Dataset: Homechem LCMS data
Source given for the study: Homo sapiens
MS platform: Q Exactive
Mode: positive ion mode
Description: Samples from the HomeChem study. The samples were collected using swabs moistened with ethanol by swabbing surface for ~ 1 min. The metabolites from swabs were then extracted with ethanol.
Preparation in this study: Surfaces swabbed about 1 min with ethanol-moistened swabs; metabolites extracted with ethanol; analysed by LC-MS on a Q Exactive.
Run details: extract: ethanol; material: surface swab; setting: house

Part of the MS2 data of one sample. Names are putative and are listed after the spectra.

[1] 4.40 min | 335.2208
> 30 % at m/z 335.2201 [C20H31O4+ precursor], 317.2110 [C20H29O3+ (H2O lost)], 151.1119 [C10H15O+ (C10H16O3 lost)], 133.1012 [C10H13+], 125.0962, 119.0855 [C9H11+], 107.0853 [C8H11+], 95.0856 [C7H11+], 93.0699 [C7H9+].
5–30 % at m/z 299.2009 [C20H27O2+ (2 H2O lost)], 207.1377 [C13H19O2+ (C7H12O2 lost)], 189.1274 [C13H17O+ (C7H14O3 lost)], 179.1064 [C11H15O2+ (C9H16O2 lost)], 175.1113 [C12H15O+ (C8H16O3 lost)], 171.1171 [C13H15+ (C7H16O4 lost)], 163.1117 [C11H15O+ (C9H16O3 lost)], 161.0962 [C11H13O+ (C9H18O3 lost)], 159.1173 [C12H15+ (C8H16O4 lost)], 157.1012 [C12H13+ (C8H18O4 lost)], 149.0963 [C10H13O+ (C10H18O3 lost)], 147.1166 [C11H15+ (C9H16O4 lost)], 145.1012 [C11H13+ (C9H18O4 lost)], 135.0802, 131.0856 [C10H11+], 123.0805, 121.1013, 121.0648 [C8H9O+], 111.0806 [C7H11O+], 109.1011 [C8H13+], 109.0651 [C7H9O+], 105.0700 [C8H9+], 99.0442 [C5H7O2+], 97.0646 [C6H9O+], 95.0492 [C6H7O+], 85.0649 [C5H9O+], 81.0702 [C6H9+].
[2] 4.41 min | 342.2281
> 30 % at m/z 267.1593 [C15H23O4+ (C3H9NO lost)], 249.1486 [C15H21O3+ (C3H11NO2 lost)], 195.1016 [C11H15O3+ (C7H17NO2 lost)].
5–30 % at m/z 342.2258 [C18H32NO5+ precursor], 325.2012 [C18H29O5+ (NH3 lost)], 307.1899 [C18H27O4+ (H2O + NH3 lost)], 289.1811 [C18H25O3+ (2 H2O + NH3 lost)], 265.1812, 231.1376 [C15H19O2+ (C3H13NO3 lost)], 213.1124 [C11H17O4+ (C7H15NO lost)], 209.1171 [C12H17O3+ (C6H15NO2 lost)], 207.1382 [C13H19O2+ (C5H13NO3 lost)], 191.1073, 189.1278, 181.1226 [C11H17O2+ (C7H15NO3 lost)], 177.0919 [C11H13O2+ (C7H19NO3 lost)], 167.1067 [C10H15O2+ (C8H17NO3 lost)], 163.1125 [C11H15O+ (C7H17NO4 lost)], 153.0914 [C9H13O2+ (C9H19NO3 lost)], 149.0966 [C10H13O+ (C8H19NO4 lost)], 139.1117 [C9H15O+], 139.0757 [C8H11O2+], 135.0809, 125.0960, 123.0809, 121.1012, 111.0806 [C7H11O+], 107.0854 [C8H11+], 95.0855 [C7H11+].
≤ 5 % at m/z 271.1695, 247.1696 [C16H23O2+ (C2H9NO3 lost)], 171.1173, 151.1124 [C10H15O+ (C8H17NO4 lost)], 135.1169, 109.0651, 99.0445 [C5H7O2+].
[3] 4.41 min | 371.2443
> 30 % at m/z 125.0961, 109.1013 [C8H13+], 97.1012 [C7H13+].
5–30 % at m/z 371.2428 [C20H35O6+ precursor], 229.1438 [C12H21O4+ (C8H14O2 lost)], 199.1325 [C11H19O3+ (C9H16O3 lost)], 173.1176 [C9H17O3+ (C11H18O3 lost)], 167.0705 [C9H11O3+], 155.1070 [C9H15O2+], 145.1012 [C11H13+], 137.0961 [C9H13O+], 123.0801, 119.0855 [C9H11+], 111.0805 [C7H11O+], 109.0648 [C7H9O+], 107.0858 [C8H11+], 97.0646 [C6H9O+], 95.0856 [C7H11+], 95.0490 [C6H7O+], 93.0699 [C7H9+], 91.0540 [C7H7+], 85.0651 [C5H9O+], 83.0856 [C6H11+], 81.0701 [C6H9+], 79.0546 [C6H7+].
≤ 5 % at m/z 339.1223, 242.2052, 187.1113 [C13H15O+ (C7H20O5 lost)], 175.0753, 149.0966, 147.1167, 133.1011 [C10H13+], 107.0494, 105.0693 [C8H9+], 99.0807 [C6H11O+], 99.0444 [C5H7O2+].
[4] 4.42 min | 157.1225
> 30 % at m/z 157.1222 [C9H17O2+ precursor], 142.0777, 139.1118 [C9H15O+ (H2O lost)], 121.1012, 97.1013 [C7H13+ (C2H4O2 lost)], 97.0649 [C6H9O+ (C3H8O lost)], 95.0856 [C7H11+ (C2H6O2 lost)], 93.0700 [C7H9+ (C2H8O2 lost)], 83.0493 [C5H7O+ (C4H10O lost)], 81.0701 [C6H9+ (C3H8O2 lost)], 79.0545 [C6H7+ (C3H10O2 lost)].
5–30 % at m/z 139.0758, 133.9747, 129.0702, 115.9639, 111.1172 [C8H15+ (CH2O2 lost)], 111.0803 [C7H11O+ (C2H6O lost)], 101.0599 [C5H9O2+ (C4H8 lost)], 99.0804 [C6H11O+ (C3H6O lost)], 87.0443 [C4H7O2+ (C5H10 lost)], 83.0858 [C6H11+ (C3H6O2 lost)].
≤ 5 % at m/z 128.0627.
[5] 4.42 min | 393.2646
> 30 % at m/z 393.2643 [C23H37O5+ precursor], 375.2580, 205.1223 [C13H17O2+ (C10H20O3 lost)], 189.1272 [C13H17O+], 187.1119 [C13H15O+], 165.1276 [C11H17O+], 163.1117 [C11H15O+], 155.1067 [C9H15O2+], 149.0963 [C10H13O+], 147.1169 [C11H15+], 145.1013 [C11H13+], 141.0908 [C8H13O2+], 135.0804, 133.1010 [C10H13+], 127.1118 [C8H15O+], 125.0961, 123.0804, 121.1009, 119.0856 [C9H11+], 111.0808 [C7H11O+], 109.1012 [C8H13+], 109.0648 [C7H9O+], 107.0856 [C8H11+], 105.0698 [C8H9+], 99.0442 [C5H7O2+], 95.0856 [C7H11+], 95.0492 [C6H7O+], 93.0699 [C7H9+], 83.0492 [C5H7O+].
5–30 % at m/z 233.1154, 159.1165 [C12H15+], 151.1119 [C10H15O+], 137.0960 [C9H13O+], 121.0648 [C8H9O+], 97.0650 [C6H9O+], 81.0701 [C6H9+].
[6] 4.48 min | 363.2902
> 30 % at m/z 217.1954 [C16H25+ (C7H14O3 lost)], 201.1638 [C15H21+ (C8H18O3 lost)], 161.1325 [C12H17+], 159.1172 [C12H15+], 153.0913, 151.1120 [C10H15O+], 149.1326 [C11H17+], 147.1169 [C11H15+], 145.1013 [C11H13+], 141.0911 [C8H13O2+], 135.1169 [C10H15+], 133.1013 [C10H13+], 121.1011, 119.0856 [C9H11+], 109.1013 [C8H13+], 109.0650, 107.0856 [C8H11+], 105.0700 [C8H9+], 99.0441, 95.0856 [C7H11+], 93.0700 [C7H9+], 81.0701 [C6H9+].
5–30 % at m/z 345.2784 [C23H37O2+ (H2O lost)], 327.2683 [C23H35O+ (2 H2O lost)], 259.2059, 241.1957, 199.1475, 187.1481 [C14H19+ (C9H20O3 lost)], 175.1485 [C13H19+ (C10H20O3 lost)], 173.1328 [C13H17+ (C10H22O3 lost)], 149.0966 [C10H13O+], 127.1119 [C8H15O+], 125.0965, 123.1169 [C9H15+], 123.0805, 111.0807 [C7H11O+].
[7] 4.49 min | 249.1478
> 30 % at m/z 249.1476 [C15H21O3+ precursor], 231.1381 [C15H19O2+ (H2O lost)].
5–30 % at m/z 231.1751, 213.1273 [C15H17O+ (2 H2O lost)], 205.1223 [C13H17O2+ (C2H4O lost)], 191.1068 [C12H15O2+ (C3H6O lost)], 189.1277 [C13H17O+ (C2H4O2 lost)], 185.1323 [C14H17+ (CH2O2 + H2O lost)], 173.0965 [C12H13O+ (C3H8O2 lost)], 171.1167 [C13H15+ (C2H6O3 lost)], 163.1119 [C11H15O+ (C4H6O2 lost)], 161.1328 [C12H17+ (C3H4O3 lost)], 161.0965 [C11H13O+ (C4H8O2 lost)], 157.1014 [C12H13+ (C3H8O3 lost)], 149.0965 [C10H13O+ (C5H8O2 lost)], 147.1169 [C11H15+ (C4H6O3 lost)], 145.1014 [C11H13+ (C4H8O3 lost)], 143.0852 [C11H11+ (C4H10O3 lost)], 135.0803, 133.1010 [C10H13+ (C5H8O3 lost)], 131.0859 [C10H11+ (C5H10O3 lost)], 123.0805, 121.1010, 121.0648 [C8H9O+ (C7H12O2 lost)], 119.0857 [C9H11+ (C6H10O3 lost)], 109.0649 [C7H9O+ (C8H12O2 lost)], 107.0855 [C8H11+ (C7H10O3 lost)], 105.0698 [C8H9+ (C7H12O3 lost)], 99.0443 [C5H7O2+ (C10H14O lost)], 97.0650 [C6H9O+ (C9H12O2 lost)], 95.0857 [C7H11+ (C8H10O3 lost)], 95.0491 [C6H7O+ (C9H14O2 lost)], 93.0700 [C7H9+ (C8H12O3 lost)], 91.0543 [C7H7+ (C8H14O3 lost)], 81.0700 [C6H9+ (C9H12O3 lost)], 79.0545 [C6H7+ (C9H14O3 lost)].
[8] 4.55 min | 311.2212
> 30 % at m/z 293.2108 [C18H29O3+ (H2O lost)], 275.2007 [C18H27O2+ (2 H2O lost)], 183.1019 [C10H15O3+ (C8H16O lost)], 151.1119 [C10H15O+ (C8H16O3 lost)], 139.1117 [C9H15O+ (C9H16O3 lost)], 123.0805, 109.1013 [C8H13+], 99.0805 [C6H11O+], 95.0856 [C7H11+], 93.0700 [C7H9+].
5–30 % at m/z 311.2219 [C18H31O4+ precursor], 179.1067 [C11H15O2+ (C7H16O2 lost)], 177.1274 [C12H17O+ (C6H14O3 lost)], 173.1172 [C9H17O3+ (C9H14O lost)], 165.0908 [C10H13O2+ (C8H18O2 lost)], 161.0961 [C11H13O+ (C7H18O3 lost)], 159.1170 [C12H15+ (C6H16O4 lost)], 155.1067 [C9H15O2+ (C9H16O2 lost)], 137.0962 [C9H13O+ (C9H18O3 lost)], 133.1011 [C10H13+ (C8H18O4 lost)], 131.0856 [C10H11+ (C8H20O4 lost)], 127.1115 [C8H15O+ (C10H16O3 lost)], 125.0961, 121.1013, 119.0856 [C9H11+ (C9H20O4 lost)], 111.0804 [C7H11O+], 107.0856 [C8H11+], 105.0700 [C8H9+], 97.0648 [C6H9O+], 95.0493 [C6H7O+], 91.0542 [C7H7+], 85.0651 [C5H9O+], 83.0855 [C6H11+], 83.0494 [C5H7O+], 81.0701 [C6H9+], 79.0545 [C6H7+].
[9] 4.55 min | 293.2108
> 30 % at m/z 293.2113 [C18H29O3+ precursor], 275.2005 [C18H27O2+ (H2O lost)], 151.1119 [C10H15O+ (C8H14O2 lost)], 149.0962 [C10H13O+ (C8H16O2 lost)], 119.0855 [C9H11+ (C9H18O3 lost)], 107.0855 [C8H11+ (C10H18O3 lost)], 95.0856 [C7H11+ (C11H18O3 lost)].
5–30 % at m/z 257.1906 [C18H25O+ (2 H2O lost)], 179.1066 [C11H15O2+ (C7H14O lost)], 177.1274 [C12H17O+ (C6H12O2 lost)], 165.1277 [C11H17O+ (C7H12O2 lost)], 163.1122 [C11H15O+ (C7H14O2 lost)], 161.0963 [C11H13O+ (C7H16O2 lost)], 159.1171 [C12H15+ (C6H14O3 lost)], 155.1069 [C9H15O2+ (C9H14O lost)], 147.1168 [C11H15+ (C7H14O3 lost)], 145.1014 [C11H13+ (C7H16O3 lost)], 141.0910 [C8H13O2+ (C10H16O lost)], 137.0961 [C9H13O+ (C9H16O2 lost)], 135.0807, 133.1013 [C10H13+ (C8H16O3 lost)], 131.0856 [C10H11+ (C8H18O3 lost)], 127.1119 [C8H15O+ (C10H14O2 lost)], 125.0962, 123.0805, 121.1012, 109.1014 [C8H13+ (C10H16O3 lost)], 109.0648 [C7H9O+ (C11H20O2 lost)], 105.0700 [C8H9+ (C10H20O3 lost)], 99.0805 [C6H11O+ (C12H18O2 lost)], 99.0442 [C5H7O2+ (C13H22O lost)], 95.0492 [C6H7O+ (C12H22O2 lost)], 93.0699 [C7H9+], 91.0542 [C7H7+], 81.0700 [C6H9+], 79.0544 [C6H7+].
[10] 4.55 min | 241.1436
> 30 % at m/z 213.1119 [C11H17O4+ (C2H4 lost)], 199.1482, 185.1326, 171.1166, 157.1012 [C12H13+ (CH8O4 lost)], 149.0963 [C10H13O+ (C3H8O3 lost)], 131.0854 [C10H11+ (C3H10O4 lost)], 121.1013, 107.0857 [C8H11+ (C5H10O4 lost)], 99.0803 [C6H11O+ (C7H10O3 lost)], 95.0856 [C7H11+ (C6H10O4 lost)], 93.0700 [C7H9+ (C6H12O4 lost)].
5–30 % at m/z 241.1419 [C13H21O4+ precursor], 223.1696, 223.1331 [C13H19O3+ (H2O lost)], 181.1220 [C11H17O2+ (C2H4O2 lost)], 177.0907 [C11H13O2+ (C2H8O2 lost)], 167.1065 [C10H15O2+ (C3H6O2 lost)], 159.1171 [C12H15+ (CH6O4 lost)], 159.0805 [C11H11O+ (C2H10O3 lost)], 147.1169 [C11H15+ (C2H6O4 lost)], 145.1010 [C11H13+ (C2H8O4 lost)], 143.0856 [C11H11+ (C2H10O4 lost)], 139.1120 [C9H15O+ (C4H6O3 lost)], 133.1008 [C10H13+ (C3H8O4 lost)], 125.0962, 125.0593 [C7H9O2+ (C6H12O2 lost)], 123.0804, 119.0856 [C9H11+ (C4H10O4 lost)], 111.0803 [C7H11O+ (C6H10O3 lost)], 109.1010 [C8H13+ (C5H8O4 lost)], 105.0698 [C8H9+ (C5H12O4 lost)], 99.0439 [C5H7O2+ (C8H14O2 lost)], 83.0853 [C6H11+ (C7H10O4 lost)], 81.0701 [C6H9+ (C7H12O4 lost)], 79.0544 [C6H7+ (C7H14O4 lost)].
[11] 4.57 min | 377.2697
> 30 % at m/z 209.1539 [C13H21O2+ (C10H16O2 lost)], 193.1587 [C13H21O+ (C10H16O3 lost)], 191.1432 [C13H19O+ (C10H18O3 lost)], 189.1276 [C13H17O+ (C10H20O3 lost)], 173.1326 [C13H17+], 165.1271 [C11H17O+], 163.1120 [C11H15O+], 155.1067 [C9H15O2+], 149.0963 [C10H13O+], 147.1170 [C11H15+], 133.1013 [C10H13+], 127.1118 [C8H15O+], 125.0962, 123.0804, 121.1011, 119.0855 [C9H11+], 107.0857 [C8H11+], 105.0700 [C8H9+], 99.0441 [C5H7O2+], 95.0857 [C7H11+], 93.0700 [C7H9+], 85.0649 [C5H9O+], 81.0701 [C6H9+].
5–30 % at m/z 359.2580 [C23H35O3+ (H2O lost)], 277.2171 [C18H29O2+ (C5H8O2 lost)], 221.1536 [C14H21O2+ (C9H16O2 lost)], 161.1328 [C12H17+], 159.1170 [C12H15+], 151.1121 [C10H15O+], 145.1016 [C11H13+], 141.0913 [C8H13O2+], 135.0805, 131.0856 [C10H11+], 109.1012 [C8H13+], 109.0649 [C7H9O+], 99.0805 [C6H11O+].
[12] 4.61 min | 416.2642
> 30 % at m/z 211.1330 [C12H19O3+], 193.1224 [C12H17O2+], 175.1118 [C12H15O+], 133.1013 [C10H13+], 113.0597 [C6H9O2+], 101.0598 [C5H9O2+], 99.0442 [C5H7O2+].
5–30 % at m/z 381.2314, 335.2219 [C20H31O4+ (CH7NO3 lost)], 209.1176 [C12H17O3+], 207.1379 [C13H19O2+], 189.1123 [C9H17O4+], 167.1074 [C10H15O2+], 165.1275 [C11H17O+], 157.1015 [C12H13+], 151.1121 [C10H15O+], 149.0968 [C10H13O+], 147.1169 [C11H15+], 131.0865 [C10H11+], 129.0546 [C6H9O3+], 125.0961, 123.0803, 121.1010, 119.0856 [C9H11+], 109.1009 [C8H13+], 109.0649 [C7H9O+], 107.0853 [C8H11+], 105.0700 [C8H9+], 95.0855 [C7H11+], 95.0492 [C6H7O+], 93.0699 [C7H9+], 85.0648 [C5H9O+], 83.0857 [C6H11+], 83.0490 [C5H7O+], 81.0701 [C6H9+], 79.0543 [C6H7+].
[13] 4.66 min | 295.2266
> 30 % at m/z 295.2270 [C18H31O3+ precursor], 277.2163 [C18H29O2+ (H2O lost)], 201.1636 [C15H21+ (C3H10O3 lost)], 177.1639 [C13H21+ (C5H10O3 lost)], 149.1328 [C11H17+ (C7H14O3 lost)], 135.1168 [C10H15+ (C8H16O3 lost)], 133.1013 [C10H13+ (C8H18O3 lost)], 125.0961, 123.0805, 121.1012, 119.0857 [C9H11+ (C9H20O3 lost)], 111.0804 [C7H11O+ (C11H20O2 lost)], 109.1013 [C8H13+ (C10H18O3 lost)], 109.0649 [C7H9O+ (C11H22O2 lost)], 107.0856 [C8H11+ (C10H20O3 lost)], 105.0700 [C8H9+ (C10H22O3 lost)], 99.0804 [C6H11O+ (C12H20O2 lost)], 99.0441 [C5H7O2+ (C13H24O lost)], 95.0856 [C7H11+], 93.0700 [C7H9+], 83.0857 [C6H11+], 81.0701 [C6H9+].
5–30 % at m/z 259.2070, 211.0753, 167.1429 [C11H19O+ (C7H12O2 lost)], 161.1320 [C12H17+ (C6H14O3 lost)], 159.1170 [C12H15+ (C6H16O3 lost)], 151.1121 [C10H15O+ (C8H16O2 lost)], 147.1169 [C11H15+ (C7H16O3 lost)], 145.1018 [C11H13+ (C7H18O3 lost)], 139.1117 [C9H15O+ (C9H16O2 lost)], 137.0963 [C9H13O+ (C9H18O2 lost)], 135.0804, 111.1171 [C8H15+ (C10H16O3 lost)], 97.0648 [C6H9O+ (C12H22O2 lost)], 79.0545 [C6H7+].
[14] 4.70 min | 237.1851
> 30 % at m/z 151.1119 [C10H15O+ (C5H10O lost)], 145.1013, 133.1013 [C10H13+ (C5H12O2 lost)], 127.1118 [C8H15O+ (C7H10O lost)], 109.0648 [C7H9O+ (C8H16O lost)], 107.0856 [C8H11+ (C7H14O2 lost)], 81.0700 [C6H9+ (C9H16O2 lost)].
5–30 % at m/z 237.1847 [C15H25O2+ precursor], 219.1741 [C15H23O+ (H2O lost)], 201.1636 [C15H21+ (2 H2O lost)], 191.1431 [C13H19O+ (C2H6O lost)], 163.1111 [C11H15O+ (C4H10O lost)], 163.0756, 161.1326 [C12H17+ (C3H8O2 lost)], 159.1170 [C12H15+ (C3H10O2 lost)], 155.1067 [C9H15O2+ (C6H10 lost)], 147.1168 [C11H15+ (C4H10O2 lost)], 143.1067 [C8H15O2+ (C7H10 lost)], 139.1117 [C9H15O+ (C6H10O lost)], 135.1167 [C10H15+ (C5H10O2 lost)], 135.0806, 127.0752 [C7H11O2+ (C8H14 lost)], 125.0959, 123.1167 [C9H15+ (C6H10O2 lost)], 123.0806, 121.1016, 119.0855 [C9H11+ (C6H14O2 lost)], 109.1011 [C8H13+ (C7H12O2 lost)], 105.0700 [C8H9+ (C7H16O2 lost)], 99.0806 [C6H11O+ (C9H14O lost)], 97.1010 [C7H13+ (C8H12O2 lost)], 97.0649 [C6H9O+ (C9H16O lost)], 95.0856 [C7H11+ (C8H14O2 lost)], 95.0491 [C6H7O+ (C9H18O lost)], 93.0699 [C7H9+ (C8H16O2 lost)], 79.0546 [C6H7+ (C9H18O2 lost)].
[15] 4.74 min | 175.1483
> 30 % at m/z 175.1482 [C13H19+ precursor], 119.0856 [C9H11+ (C4H8 lost)].
5–30 % at m/z 147.1169 [C11H15+ (C2H4 lost)], 133.1012 [C10H13+ (C3H6 lost)], 107.0857 [C8H11+ (C5H8 lost)], 105.0700 [C8H9+ (C5H10 lost)], 95.0856 [C7H11+ (C6H8 lost)], 81.0701 [C6H9+ (C7H10 lost)].
≤ 5 % at m/z 173.1326, 160.1246, 157.1016, 146.1093, 145.1011, 142.0778, 131.0856, 121.1014, 93.0701 [C7H9+ (C6H10 lost)], 91.0543 [C7H7+ (C6H12 lost)], 79.0544.
[16] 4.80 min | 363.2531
> 30 % at m/z 363.2539 [C22H35O4+ precursor], 345.2433 [C22H33O3+ (H2O lost)], 209.1172 [C12H17O3+ (C10H18O lost)], 201.1645 [C15H21+ (C7H14O4 lost)], 183.1016 [C10H15O3+ (C12H20O lost)], 167.1069 [C10H15O2+ (C12H20O2 lost)], 163.1116 [C11H15O+], 151.1120 [C10H15O+], 149.1329 [C11H17+], 149.0961 [C10H13O+], 145.1010 [C11H13+], 137.0960 [C9H13O+], 135.1170 [C10H15+], 135.0805, 133.1012 [C10H13+], 125.0960, 125.0599 [C7H9O2+], 121.1012, 119.0859 [C9H11+], 111.1169 [C8H15+], 111.0805 [C7H11O+], 109.1013 [C8H13+], 109.0650 [C7H9O+], 107.0858 [C8H11+], 105.0700 [C8H9+], 101.0597 [C5H9O2+], 95.0856 [C7H11+], 93.0700 [C7H9+], 81.0700 [C6H9+].
5–30 % at m/z 205.1221 [C13H17O2+ (C9H18O2 lost)], 161.1327 [C12H17+], 159.1180, 123.0804, 99.0442 [C5H7O2+], 97.0648 [C6H9O+], 85.0648 [C5H9O+].
[17] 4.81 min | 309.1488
> 30 % at m/z 309.1484 [C20H21O3+ precursor], 267.1017 [C17H15O3+ (C3H6 lost)], 235.0756 [C16H11O2+ (C4H10O lost)], 162.0677 [C10H10O2+•], 161.0598 [C10H9O2+ (C10H12O lost)], 147.0441 [C9H7O2+ (C11H14O lost)], 137.0598 [C8H9O2+ (C12H12O lost)], 133.0649 [C9H9O+ (C11H12O2 lost)], 107.0492 [C7H7O+].
5–30 % at m/z 277.1228 [C19H17O2+ (CH4O lost)], 255.1018 [C16H15O3+ (C4H6 lost)], 252.0782 [C16H12O3+•], 249.1275 [C18H17O+ (C2H4O2 lost)], 229.0860 [C14H13O3+ (C6H8 lost)], 213.0911 [C14H13O2+ (C6H8O lost)], 207.0805 [C15H11O+ (C5H10O2 lost)], 201.0912 [C13H13O2+ (C7H8O lost)], 187.0754 [C12H11O2+ (C8H10O lost)], 185.0962 [C13H13O+ (C7H8O2 lost)], 175.0755 [C11H11O2+ (C9H10O lost)], 171.0805 [C12H11O+ (C8H10O2 lost)], 170.0727, 163.0754 [C10H11O2+ (C10H10O lost)], 157.0650 [C11H9O+ (C9H12O2 lost)], 149.0598 [C9H9O2+ (C11H12O lost)], 147.0805 [C10H11O+ (C10H10O2 lost)], 131.0856 [C10H11+ (C10H10O3 lost)], 131.0492 [C9H7O+ (C11H14O2 lost)], 130.0414 [C9H6O+•], 129.0699 [C10H9+ (C10H12O3 lost)], 121.0648 [C8H9O+ (C12H12O2 lost)], 119.0492 [C8H7O+ (C12H14O2 lost)], 117.0700 [C9H9+ (C11H12O3 lost)], 105.0700 [C8H9+], 103.0543 [C8H7+], 91.0542 [C7H7+].
[18] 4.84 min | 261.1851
> 30 % at m/z 261.1852 [C17H25O2+ precursor], 147.1169 [C11H15+ (C6H10O2 lost)], 145.1012 [C11H13+ (C6H12O2 lost)], 121.1012, 119.0856 [C9H11+ (C8H14O2 lost)], 105.0700 [C8H9+ (C9H16O2 lost)].
5–30 % at m/z 243.2118, 243.1742 [C17H23O+ (H2O lost)], 225.1642 [C17H21+ (2 H2O lost)], 205.1232 [C13H17O2+ (C4H8 lost)], 203.1794 [C15H23+ (C2H2O2 lost)], 201.1634 [C15H21+ (C2H4O2 lost)], 201.1266 [C14H17O+ (C3H8O lost)], 197.1328 [C15H17+ (C2H8O2 lost)], 187.1482 [C14H19+ (C3H6O2 lost)], 183.1172 [C14H15+ (C3H10O2 lost)], 175.1483 [C13H19+ (C4H6O2 lost)], 175.1117 [C12H15O+ (C5H10O lost)], 173.1327 [C13H17+ (C4H8O2 lost)], 169.1012, 161.1325 [C12H17+ (C5H8O2 lost)], 159.1171 [C12H15+ (C5H10O2 lost)], 157.1015 [C12H13+ (C5H12O2 lost)], 135.1165 [C10H15+ (C7H10O2 lost)], 133.1012 [C10H13+ (C7H12O2 lost)], 131.0856 [C10H11+ (C7H14O2 lost)], 123.1170 [C9H15+ (C8H10O2 lost)], 109.1011 [C8H13+ (C9H12O2 lost)], 107.0857 [C8H11+ (C9H14O2 lost)], 101.0598 [C5H9O2+ (C12H16 lost)], 99.0440 [C5H7O2+ (C12H18 lost)], 95.0855 [C7H11+ (C10H14O2 lost)], 93.0700 [C7H9+ (C10H16O2 lost)], 91.0544 [C7H7+ (C10H18O2 lost)], 81.0701 [C6H9+ (C11H16O2 lost)], 79.0544 [C6H7+ (C11H18O2 lost)].

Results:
1 (335.2208): Ion formula C20H31O4+; adduct and structure open.
2 (342.2281): Ion formula C18H32NO5+; adduct and structure open.
3 (371.2443): Ion formula C20H35O6+; adduct and structure open. This ion alone may not settle the call.
4 (157.1225): Ion C9H17O2+, likely [M+H]+ of C9H16O2; structure open. Likely class: Lactones.
Possible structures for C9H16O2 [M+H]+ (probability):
Delta-nonalactone, CCCCC1CCCC(=O)O1 (42%)
-Nonanolactone, CCCCCC1CCC(=O)O1 (8%)
4-Oxononanal, CCCCCC(=O)CCC=O (3%)
not listed (47%)
5 (393.2646): Ion formula C23H37O5+; adduct and structure open. Confidence 0.98.
6 (363.2902): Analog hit: Androstane-3,17-diol | CC12CCC3C(CCC4CC(O)CCC43C)C1CCC2O | [M+H]+ | delta +70.0419 | +C4H6O. That gives C23H38O3 ([M+H]+). The formula is firmer than the structure.
7 (249.1478): Ion formula C15H21O3+; adduct and structure open.
8 (311.2212): Ion formula C18H31O4+; adduct and structure open.
9 (293.2108): Ion formula C18H29O3+; adduct and structure open.
10 (241.1436): Ion formula probably C13H21O4+.
11 (377.2697): Formula only (level 4): ion C23H37O4+; adduct uncertain.
12 (416.2642): Ion C21H38NO7+, likely [M+NH4]+ of C21H34O7; structure open. Confidence 0.93.
13 (295.2266): Ion formula C18H31O3+; adduct and structure open. Confidence 1.00.
14 (237.1851): Ion formula C15H25O2+; adduct and structure open. Confidence 1.00.
15 (175.1483): Ion formula C13H19+; adduct and structure open.
Possible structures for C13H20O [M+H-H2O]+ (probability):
2,5,5-trimethyl-1,3,6,7-tetrahydronaphthalen-2-ol, CC1(O)CC=C2C(=CCCC2(C)C)C1 (12%)
CC1=CC2=CC(O)CC(C)(C)C2CC1 (in silico) (3%)
not listed (85%)
16 (363.2531): Ion formula C22H35O4+; adduct and structure open. Confidence 0.98.
17 (309.1488): Ion formula C20H21O3+; adduct and structure open.
18 (261.1851): Ion formula C17H25O2+; adduct and structure open. Confidence 0.99.
